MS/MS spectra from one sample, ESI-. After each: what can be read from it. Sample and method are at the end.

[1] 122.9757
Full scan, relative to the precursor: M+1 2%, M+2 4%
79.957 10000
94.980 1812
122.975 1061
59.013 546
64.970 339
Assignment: Peaks explained: 94.980 CH3O3S-, 59.013 C2H3O2-. C2H3O4S-; most likely C2H4O4S as [M-H]-. No structure assigned. Class: Organic sulfonic acids and derivatives. Confidence 1.00. Elutes at 3.5 min. Collision energy 35.
Candidates for C2H4O4S [M-H]-, with the chance of each: Sulfoacetaldehyde, O=CCS(=O)(=O)O: 0.48; oxirane-2-sulfonic acid, O=S(=O)(O)C1CO1: 0.04; something else: 0.48

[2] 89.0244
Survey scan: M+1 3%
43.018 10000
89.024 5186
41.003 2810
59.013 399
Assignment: Main product ions: 43.018 C2H3O-, 41.003 C2HO-. Composition C3H5O3-; not identified further. Confidence 1.00. Elutes at 3.5 min. Collision energy 35.

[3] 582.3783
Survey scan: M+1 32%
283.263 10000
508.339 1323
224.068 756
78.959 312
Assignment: Peaks explained: 283.263 C18H35O2-, 224.068 C7H15NO5P-, 78.959 O3P-. LPC 18:0, C26H54NO7P, [M+CH3COO]- (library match). Class: lysophosphatidylcholine. Elutes at 3.5 min. Collision energy 35.

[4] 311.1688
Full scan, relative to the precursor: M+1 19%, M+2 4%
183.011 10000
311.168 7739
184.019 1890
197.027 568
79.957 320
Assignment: C17H27O3S-; most likely C17H28O3S as [M-H]-. No structure assigned. Class: Benzene and substituted derivatives. Confidence 0.99. Elutes at 3.6 min. Collision energy 35.
Candidates for C17H28O3S [M-H]-, with the chance of each: 4-undecan-3-ylbenzenesulfonic acid, CCCCCCCCC(CC)c1ccc(S(=O)(=O)O)cc1: 0.13; 4-undecan-6-ylbenzenesulfonic acid, CCCCCC(CCCCC)c1ccc(S(=O)(=O)O)cc1: 0.11; C11-LAS, CCCCCCC(CCCC)c1ccc(S(=O)(=O)O)cc1: 0.07; 4-undecan-2-ylbenzenesulfonic acid, CCCCCCCCCC(C)c1ccc(S(=O)(=O)O)cc1: 0.07; something else: 0.62

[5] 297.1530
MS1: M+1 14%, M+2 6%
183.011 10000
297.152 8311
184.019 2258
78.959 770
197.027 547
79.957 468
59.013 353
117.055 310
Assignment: Fragment formulas: 197.027 C9H9O3S-, 183.011 C8H7O3S-. C16H25O3S-; most likely C16H26O3S as [M-H]-. No structure assigned. Class: Benzene and substituted derivatives. Confidence 0.97. Elutes at 3.6 min. Collision energy 35.
Candidates for C16H26O3S [M-H]-, with the chance of each: 4-decan-3-ylbenzenesulfonic acid, CCCCCCCC(CC)c1ccc(S(=O)(=O)O)cc1: 0.12; 4-decan-2-ylbenzenesulfonic acid, CCCCCCCCC(C)c1ccc(S(=O)(=O)O)cc1: 0.07; 4-decylbenzenesulfonic acid, CCCCCCCCCCc1ccc(S(=O)(=O)O)cc1: 0.05; 4-decan-5-ylbenzenesulfonic acid, CCCCCC(CCCC)c1ccc(S(=O)(=O)O)cc1: 0.04; C10-LAS, CCCCCCC(CCC)c1ccc(S(=O)(=O)O)cc1: 0.04; something else: 0.68

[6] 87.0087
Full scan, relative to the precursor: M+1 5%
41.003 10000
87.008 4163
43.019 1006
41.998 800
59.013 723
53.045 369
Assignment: Fragments: 43.019 C2H3O-, 41.003 C2HO-. Composition C3H3O3-; not identified further. Confidence 1.00. Elutes at 3.6 min. Collision energy 35.

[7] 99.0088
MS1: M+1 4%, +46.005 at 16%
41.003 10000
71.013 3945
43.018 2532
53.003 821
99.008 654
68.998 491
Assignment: Composition C4H3O3-; not identified further. Confidence 1.00. Elutes at 3.6 min. Collision energy 35.

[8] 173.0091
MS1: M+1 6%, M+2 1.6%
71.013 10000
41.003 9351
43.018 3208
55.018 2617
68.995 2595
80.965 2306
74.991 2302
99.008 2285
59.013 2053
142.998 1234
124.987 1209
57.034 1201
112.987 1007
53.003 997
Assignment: Assigned ions: 99.008 C4H3O3-, 71.013 C3H3O2-, 59.013 C2H3O2-, 55.018 C3H3O-, 43.018 C2H3O-, 41.003 C2HO-. Composition C6H5O6-; not identified further. Confidence 1.00. Elutes at 3.6 min. Collision energy 35.

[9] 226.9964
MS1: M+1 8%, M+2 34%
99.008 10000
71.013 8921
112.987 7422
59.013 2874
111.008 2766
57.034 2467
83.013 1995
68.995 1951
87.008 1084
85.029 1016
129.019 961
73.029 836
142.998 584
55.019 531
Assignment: C6H8ClO7-; most likely C6H8O7 as [M+Cl]-. No structure assigned. This ion alone may not settle the call. Confidence 0.93. Elutes at 3.6 min. Collision energy 35.

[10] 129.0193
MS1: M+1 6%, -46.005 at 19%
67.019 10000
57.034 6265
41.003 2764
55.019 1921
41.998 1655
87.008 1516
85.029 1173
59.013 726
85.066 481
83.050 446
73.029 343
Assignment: Peaks explained: 67.019 C4H3O-, 57.034 C3H5O-. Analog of Citramalic acid (CC(O)(CC(=O)O)C(=O)O); mass difference -18.0106, -H2O. Ion formula C5H5O4-. The scaffold is a hypothesis. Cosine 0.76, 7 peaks. Elutes at 3.6 min. Collision energy 35.

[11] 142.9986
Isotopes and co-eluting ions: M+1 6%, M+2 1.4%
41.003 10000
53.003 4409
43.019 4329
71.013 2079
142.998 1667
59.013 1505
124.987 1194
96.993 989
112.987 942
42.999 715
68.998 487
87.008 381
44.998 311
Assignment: Main product ions: 96.993 C4HO3-, 71.013 C3H3O2-, 59.013 C2H3O2-, 53.003 C3HO-, 43.019 C2H3O-, 41.003 C2HO-. Composition C5H3O5-; not identified further. Confidence 1.00. Elutes at 3.6 min. Collision energy 35.

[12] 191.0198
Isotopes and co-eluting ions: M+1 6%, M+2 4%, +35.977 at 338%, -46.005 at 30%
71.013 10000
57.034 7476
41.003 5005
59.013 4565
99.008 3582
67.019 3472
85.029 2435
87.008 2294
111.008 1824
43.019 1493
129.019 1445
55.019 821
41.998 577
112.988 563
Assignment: Composition C6H7O7-; not identified further. Confidence 1.00. Elutes at 3.6 min. Collision energy 35.

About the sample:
Organism: Homo sapiens
Instrument: Thermo Orbitrap Fusion Lumos Tribrid
Preparation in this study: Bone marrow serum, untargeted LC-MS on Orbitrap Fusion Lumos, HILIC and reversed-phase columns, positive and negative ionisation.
This injection: material: bone marrow serum; treatment: CD19 CAR T cell therapy; method: HILIC negative; clinical group: leukemia, long-term responder to CD19 CAR T therapy; time: day 28 after CAR T infusion
Dataset: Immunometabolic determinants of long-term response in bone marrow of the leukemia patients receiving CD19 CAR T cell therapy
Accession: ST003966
